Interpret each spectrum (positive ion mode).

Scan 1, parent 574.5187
# MID
557.5049,556.5062 [C37H66NO2+ (H2O lost)],538.4938,396.3504,303.2640,293.2656,285.2562 [C21H33+],276.2380,201.1630 [C15H21+],179.1831,152.1451,147.1164 [C11H15+],126.0905 [C7H12NO+],121.1021 [C9H13+],109.1024,86.0590,85.1000,83.0860 [C6H11+],55.0549 [C4H7+]
# HIGH
574.5170 [C37H68NO3+ precursor],300.2890 [C18H38NO2+],292.2654,274.2531 [C19H32N+],258.2297,81.0692 [C6H9+]
# TOP
275.2361 [C19H31O+],257.2260 [C19H29+],60.0440 [C2H6NO+]
Ion formula C37H68NO3+; adduct and structure open. Confidence 0.92. tR 10.1 min.

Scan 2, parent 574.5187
# MID
405.3571,397.3506,379.3394,276.2610,274.2498,262.2494,187.1436,179.1793 [C13H23+],175.1467,152.1461,145.1006 [C11H13+],122.0970,111.1149,109.1004 [C8H13+],97.0998,91.0532 [C7H7+],88.0748,68.0501
# HIGH
574.5214 [C37H68NO3+ precursor],301.2931,300.2870,276.2393,275.2370 [C19H31O+],131.0845 [C10H11+],96.0875,60.0454
# TOP
556.5111 [C37H66NO2+ (H2O lost)],257.2267 [C19H29+]
Ion formula C37H68NO3+; adduct and structure open. Confidence 0.93. tR 10.2 min.

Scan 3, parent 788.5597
# LOW
730.7440,729.4763,709.5759,685.4581 [C41H66O6P+],612.5668,611.4761,605.4531,583.4677 [C31H68O7P+],564.3675,533.2648 [C29H42O7P+],511.2774,506.2684 [C27H41NO6P+],376.3169,347.1470,185.0783,86.0963 [C5H12N+],72.0818
# MID
184.0721
# TOP
788.5599 [C46H79NO7P+ precursor]
Lipid: PC O-38:8 (C46H78NO7P, [M+H]+). tR 10.3 min.

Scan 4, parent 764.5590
# LOW
185.0709,86.0969 [C5H12N+]
# TOP
764.5613 [C44H79NO7P+ precursor],184.0729
[M+H]+ of PC O-36:6, C44H78NO7P (rule-based lipid annotation). Only the total of carbons and double bonds is known. tR 10.3 min.

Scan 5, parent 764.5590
# LOW
405.2928,163.1470,86.0955 [C5H12N+]
# MID
185.0780
# TOP
764.5630 [C44H79NO7P+ precursor],184.0727
Level 3: PC O-36:6 | C44H78NO7P | [M+H]+. tR 10.3 min.

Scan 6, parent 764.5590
# LOW
299.2535,265.2719,264.2623
# MID
185.0763,60.0812 [C3H10N+]
# HIGH
124.9992 [C2H6O4P+],86.0963 [C5H12N+]
# TOP
184.0731
ether phosphatidylcholine; PC O-36:6; C44H78NO7P; [M+H]+. Only the total of carbons and double bonds is known. tR 10.3 min.

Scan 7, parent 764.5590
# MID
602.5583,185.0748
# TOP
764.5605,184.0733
ether phosphatidylcholine; PC O-36:6; C44H78NO7P; [M+H]+. tR 10.3 min.

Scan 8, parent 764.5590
# LOW
186.0769,112.0466,109.0995,87.0992,55.0541
# MID
764.5606 [C44H79NO7P+ precursor],185.0767,124.9999 [C2H6O4P+],60.0804 [C3H10N+]
# HIGH
86.0966 [C5H12N+]
# TOP
184.0731
Lipid: PC O-36:6 (C44H78NO7P, [M+H]+). tR 10.3 min.

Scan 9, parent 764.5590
# LOW
645.4347,585.5552
# MID
72.0801 [C4H10N+]
# TOP
764.5623 [C44H79NO7P+ precursor],184.0726
ether phosphatidylcholine; PC O-36:6; C44H78NO7P; [M+H]+. Sum composition; the individual chains are not resolved. tR 10.4 min.

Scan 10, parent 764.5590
# LOW
464.2954,269.1371,233.0940,196.0769,171.1159,136.0840,98.9834,96.0185
# MID
764.5682,203.0513,185.0767,125.0001 [C2H6O4P+],112.0146,108.0882,104.1059,83.0853 [C6H11+],83.0105,81.0691 [C6H9+],71.0859 [C5H11+],69.0678
# HIGH
86.0960 [C5H12N+],60.0815 [C3H10N+]
# TOP
184.0732
Level 3: PC O-36:6 | C44H78NO7P | [M+H]+. tR 10.4 min.

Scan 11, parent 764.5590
# LOW
277.1182 [C12H22O5P+],185.0737
# TOP
764.5641 [C44H79NO7P+ precursor],184.0732
[M+H]+ of PC O-36:6, C44H78NO7P (rule-based lipid annotation). tR 10.4 min.

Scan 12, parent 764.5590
# LOW
124.9997 [C2H6O4P+]
# MID
185.0752,86.0973 [C5H12N+]
# HIGH
764.5627 [C44H79NO7P+ precursor]
# TOP
184.0732
Level 3: PC O-36:6 | C44H78NO7P | [M+H]+. tR 10.4 min.

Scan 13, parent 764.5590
# LOW
330.2795 [C22H36NO+],104.1049,71.0746
# MID
764.5599 [C44H79NO7P+ precursor],185.0775,124.9996 [C2H6O4P+],98.9856,60.0808 [C3H10N+]
# HIGH
86.0964 [C5H12N+]
# TOP
184.0733
ether phosphatidylcholine; PC O-36:6; C44H78NO7P; [M+H]+. tR 10.4 min.

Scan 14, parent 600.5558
# LOW
339.3059,277.1856,264.2646
# MID
584.5572,583.5469,565.5374,564.5415,546.5243 [C36H68NO2+ (3 H2O lost)],318.3007 [C18H40NO3+],305.1500,297.2169,283.2814,272.2572 [C16H34NO2+],266.2537,265.2489,252.2644,135.1158 [C10H15+],121.1005 [C9H13+]
# HIGH
600.5533 [C36H74NO5+ precursor],342.2942,300.2912 [C18H38NO2+],282.2776 [C18H36NO+]
# TOP
582.5447 [C36H72NO4+ (H2O lost)],60.0441 [C2H6NO+]
Ion C36H74NO5+, likely [M+H]+ of C36H73NO5; structure open. Confidence 0.92. tR 10.5 min.

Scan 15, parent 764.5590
# LOW
764.5652 [C44H79NO7P+ precursor],335.2722,264.2670 [C18H34N+],185.0778,104.1065 [C5H14NO+],98.9833,55.0546 [C4H7+]
# MID
124.9998 [C2H6O4P+],60.0805 [C3H10N+]
# HIGH
86.0965 [C5H12N+]
# TOP
184.0731
ether phosphatidylcholine; PC O-36:6; C44H78NO7P; [M+H]+. tR 10.5 min.

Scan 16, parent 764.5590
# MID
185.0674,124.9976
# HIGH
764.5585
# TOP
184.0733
ether phosphatidylcholine; PC O-36:6; C44H78NO7P; [M+H]+. tR 10.5 min.

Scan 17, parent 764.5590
# LOW
437.1811,185.0771,60.0815 [C3H10N+]
# MID
764.5593 [C44H79NO7P+ precursor],86.0962 [C5H12N+]
# TOP
184.0729
ether phosphatidylcholine; PC O-36:6; C44H78NO7P; [M+H]+. tR 10.5 min.

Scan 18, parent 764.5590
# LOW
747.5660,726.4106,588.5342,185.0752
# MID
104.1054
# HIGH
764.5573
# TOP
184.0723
ether phosphatidylcholine; PC O-36:6; C44H78NO7P; [M+H]+. Only the total of carbons and double bonds is known. tR 10.6 min.

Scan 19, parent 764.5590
# LOW
644.5385 [C37H75NO5P+],282.2769,185.0731,166.0624 [C5H13NO3P+],131.0869,98.9829,61.0849
# MID
490.5244,193.1013 [C15H13+],60.0813 [C3H10N+]
# HIGH
124.9992 [C2H6O4P+],86.0962 [C5H12N+]
# TOP
184.0730
Lipid: PC O-36:6 (C44H78NO7P, [M+H]+). tR 10.6 min.

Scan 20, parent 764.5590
# LOW
60.0812
# MID
86.0960 [C5H12N+]
# TOP
184.0729
ether phosphatidylcholine; PC O-36:6; C44H78NO7P; [M+H]+. tR 10.7 min.

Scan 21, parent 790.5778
# LOW
772.5720,748.5392,734.4102,719.4416,640.5310 [C41H70NO4+],610.5117,495.3108,454.3330 [C29H44NO3+],379.1847,360.2902 [C23H38NO2+],295.2126,202.0458,201.1259,185.0421,159.9494,120.0915,117.0525,113.0224 [C5H5O3+],98.9840 [H4O4P+],86.0954 [C5H12N+],84.0785,82.0724,60.0811 [C3H10N+]
# MID
184.0722
# TOP
790.5811 [C46H81NO7P+ precursor]
[M+H]+ of PC O-38:7, C46H80NO7P (rule-based lipid annotation). Sum composition; the individual chains are not resolved. tR 10.7 min.

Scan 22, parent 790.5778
# LOW
772.5635 [C46H79NO6P+ (H2O lost)],615.3814,614.8654,535.2702,519.2703,504.2992,497.3792,495.3112,483.2679,480.2871 [C26H43NO5P+],376.3111,337.1407 [C14H26O7P+],334.2748 [C21H36NO2+],308.2936 [C20H38NO+],186.0758,185.0386,157.0488,141.0441,138.0884,137.0444,129.0690 [C10H9+],113.0201,96.0166,86.0964,81.0271
# MID
184.0732
# TOP
790.5804 [C46H81NO7P+ precursor]
ether phosphatidylcholine; PC O-38:7; C46H80NO7P; [M+H]+. tR 10.7 min.

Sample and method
Organism: Tunicata
Instrument: 6545 Q-TOF LC/MS
Preparation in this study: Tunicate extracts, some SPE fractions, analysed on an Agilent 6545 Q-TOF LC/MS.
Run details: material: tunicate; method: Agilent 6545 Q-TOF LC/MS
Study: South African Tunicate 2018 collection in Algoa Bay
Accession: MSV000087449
